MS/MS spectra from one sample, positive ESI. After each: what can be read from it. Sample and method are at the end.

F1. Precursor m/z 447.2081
70.0654 10 C4H8N+
72.0810 33 C4H10N+
86.0965 100 C5H12N+
102.0551 13 C4H8NO2+
148.0607 12 C5H10NO4+
185.1649 14 C10H21N2O+
187.1082 9 C8H15N2O3+
201.1234 13 C9H17N2O3+
215.1396 9 C10H19N2O3+
229.1182 11 C10H17N2O4+
Likely formula C18H30N4O9 ([M+H]+, ion C18H31N4O9+). Likely class: Polypeptides. RT 0.6 min.

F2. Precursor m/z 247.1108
56.0499 28 C3H6N+ (C7H13NO3S lost)
70.0654 15 C4H8N+ (C6H11NO3S lost)
72.0810 24 C4H10N+ (C6H9NO3S lost)
86.0965 23 C5H12N+ (C5H7NO3S lost)
104.0528 71 C4H10NS+ (C6H9NO3 lost)
116.0706 100 C5H10NO2+ (C5H9NOS lost)
118.0862 16 C5H12NO2+ (C5H7NOS lost)
132.1018 12 C6H14NO2+ (C4H5NOS lost)
201.1233 13 C9H17N2O3+ (CH2S lost)
247.1103 14 C10H19N2O3S+ (precursor)
The ion is C10H19N2O3S+. Likely class: Carboxylic acids and derivatives. RT 0.5 min.

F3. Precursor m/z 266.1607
72.0810 26 C4H10N+ (C8H10N4O2 lost)
86.0965 8 C5H12N+ (C7H8N4O2 lost)
114.1026 37 C5H12N3+ (C7H8N2O2 lost)
120.0808 11 C8H10N+ (C4H10N4O2 lost)
136.0393 69 C7H6NO2+ (C5H14N4 lost)
150.0774 9 C6H8N5+ (C6H12O2 lost)
178.0612 39 C8H8N3O2+ (C4H12N2 lost)
192.1022 7
232.1085 7
266.1609 100 C12H20N5O2+ (precursor)
The ion is C12H20N5O2+. RT 0.6 min.

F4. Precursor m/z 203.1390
70.0654 4 C4H8N+ (C5H11NO3 lost)
72.0810 40 C4H10N+ (C5H9NO3 lost)
86.0965 100 C5H12N+ (C4H7NO3 lost)
126.0552 4 C6H8NO2+ (C3H11NO lost)
132.1019 89 C6H14NO2+ (C3H5NO lost)
142.0863 5
157.1335 18 C8H17N2O+ (CH2O2 lost)
158.1176 35 C8H16NO2+ (CH3NO lost)
185.0744 7
203.1383 7 C9H19N2O3+ (precursor)
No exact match. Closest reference: Gly-Ile, CCC(C)C(NC(=O)CN)C(=O)O ([M+H]+ 189.1234), shifted by +14.0157 (+CH2). Formula C9H18N2O3, [M+H]+. The link is tentative. RT 0.5 min.

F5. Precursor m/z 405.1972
72.0810 20 C4H10N+
74.0603 12 C3H8NO+
86.0965 100 C5H12N+
118.0862 9 C5H12NO2+
143.1181 9 C7H15N2O+
159.0765 12 C6H11N2O3+
173.1284 19 C8H17N2O2+
187.0714 9 C7H11N2O4+
201.1234 19 C9H17N2O3+
217.0821 6 C8H13N2O5+ (C8H16N2O3 lost)
Likely formula C16H28N4O8 ([M+H]+, ion C16H29N4O8+). Likely class: Polypeptides. RT 0.5 min.

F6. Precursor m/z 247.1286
72.0810 100 C4H10N+ (C6H9NO5 lost)
84.0445 39 C4H6NO+ (C6H13NO4 lost)
86.0965 18 C5H12N+ (C5H7NO5 lost)
104.0528 29
116.0706 43
118.0862 80 C5H12NO2+ (C5H7NO3 lost)
130.0499 16 C5H8NO3+ (C5H11NO2 lost)
184.0968 24 C9H14NO3+ (CH5NO2 lost)
230.1021 14 C10H16NO5+ (NH3 lost)
247.1294 15 C10H19N2O5+ (precursor)
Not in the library, but it fragments like gamma-Glutamylleucine (CC(C)CC(NC(=O)CCC(N)C(=O)O)C(=O)O) offset by -14.0157 = -CH2. So [M+H]+ of C10H18N2O5. The scaffold is a hypothesis. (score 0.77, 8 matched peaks). RT 0.4 min.

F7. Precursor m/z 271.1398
70.0654 32 C4H8N+
86.0602 18 C4H8NO+ (C7H11N3O3 lost)
116.0706 30 C5H10NO2+ (C6H9N3O2 lost)
128.0817 55 C5H10N3O+ (C6H9NO3 lost)
156.0769 58 C6H10N3O2+ (C5H9NO2 lost)
165.1024 20 C9H13N2O+ (C2H6N2O3 lost)
174.0874 25 C6H12N3O3+ (C5H7NO lost)
211.1079 61 C10H15N2O3+ (CH4N2O lost)
212.0916 37 C10H14NO4+ (CH5N3 lost)
271.1399 100 C11H19N4O4+ (precursor)
Likely formula C11H18N4O4 ([M+H]+, ion C11H19N4O4+). Likely class: Carboxylic acids and derivatives. RT 0.6 min.
Ranked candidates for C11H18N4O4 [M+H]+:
  N=C(N)NCCCC(=O)C(=O)N1CCCC1C(=O)O (in silico) 19%
  something else 81%

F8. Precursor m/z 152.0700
89.0599 3
91.0542 45 C7H7+ (CH3NO2 lost)
100.0244 5
107.0491 100 C7H7O+ (CH3NO lost)
108.0524 5
128.0193 7
129.0206 3
152.0706 24 C8H10NO2+ (precursor)
The ion is C8H10NO2+. RT 0.6 min.

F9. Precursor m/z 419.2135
72.0810 39 C4H10N+
74.0603 11 C3H8NO+
86.0965 100 C5H12N+
148.0608 8 C5H10NO4+
157.1336 10 C8H17N2O+
173.0920 9 C7H13N2O3+
173.1285 9 C8H17N2O2+
187.1077 10 C8H15N2O3+
187.1444 9 C9H19N2O2+
201.1233 15 C9H17N2O3+
Likely formula C17H30N4O8 ([M+H]+, ion C17H31N4O8+). RT 0.5 min.

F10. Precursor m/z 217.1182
60.0812 14 C3H10N+ (C6H7NO4 lost)
70.0654 12 C4H8N+ (C5H9NO4 lost)
72.0810 13 C4H10N+ (C5H7NO4 lost)
74.0603 32 C3H8NO+ (C6H9NO3 lost)
85.0285 100 C4H5O2+ (C5H12N2O2 lost)
116.0706 96 C5H10NO2+ (C4H7NO2 lost)
117.0739 6
121.0648 7 C8H9O+ (CH8N2O3 lost)
159.0652 16 C7H11O4+ (C2H6N2 lost)
217.1190 15 C9H17N2O4+ (precursor)
Likely formula C9H16N2O4 ([M+H]+, ion C9H17N2O4+). Likely class: Carboxylic acids and derivatives. RT 0.4 min.

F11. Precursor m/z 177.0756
55.0183 13 C3H3O+ (C4H10O4 lost)
57.0340 11 C3H5O+ (C4H8O4 lost)
69.0338 33 C4H5O+ (C3H8O4 lost)
75.0443 3
85.0285 100 C4H5O2+ (C3H8O3 lost)
87.0441 36 C4H7O2+ (C3H6O3 lost)
103.0390 11 C4H7O3+ (C3H6O2 lost)
160.0757 7
Likely formula C7H12O5 ([M+H]+, ion C7H13O5+). RT 0.5 min.

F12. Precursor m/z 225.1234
69.0339 5 C4H5O+ (C7H12N2O2 lost)
70.0654 41 C4H8N+ (C7H9NO3 lost)
82.0652 38 C5H8N+ (C6H9NO3 lost)
91.0543 7 C7H7+ (C4H10N2O3 lost)
99.0441 13 C5H7O2+ (C6H10N2O lost)
112.0757 9 C6H10NO+ (C5H7NO2 lost)
128.0706 18 C6H10NO2+ (C5H7NO lost)
179.1178 43 C10H15N2O+ (CH2O2 lost)
212.0925 7
225.1234 100 C11H17N2O3+ (precursor)
Likely formula C11H16N2O3 ([M+H]+, ion C11H17N2O3+). Likely class: Carboxylic acids and derivatives. RT 0.5 min.
Ranked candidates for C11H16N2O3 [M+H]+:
  O=C(O)C1CCCN1C(=O)C1=NCCCC1 (in silico) 17%
  CC=C(C=NC)C(=O)N1CCCC1C(=O)O 3%
  something else 80%

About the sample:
Source given for the study: environmental samples
Mass spectrometer: Q Exactive
Preparation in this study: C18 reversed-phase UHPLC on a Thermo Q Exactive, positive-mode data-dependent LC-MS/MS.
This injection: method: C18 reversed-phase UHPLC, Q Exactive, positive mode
Title: EMP 500 Metabolomics
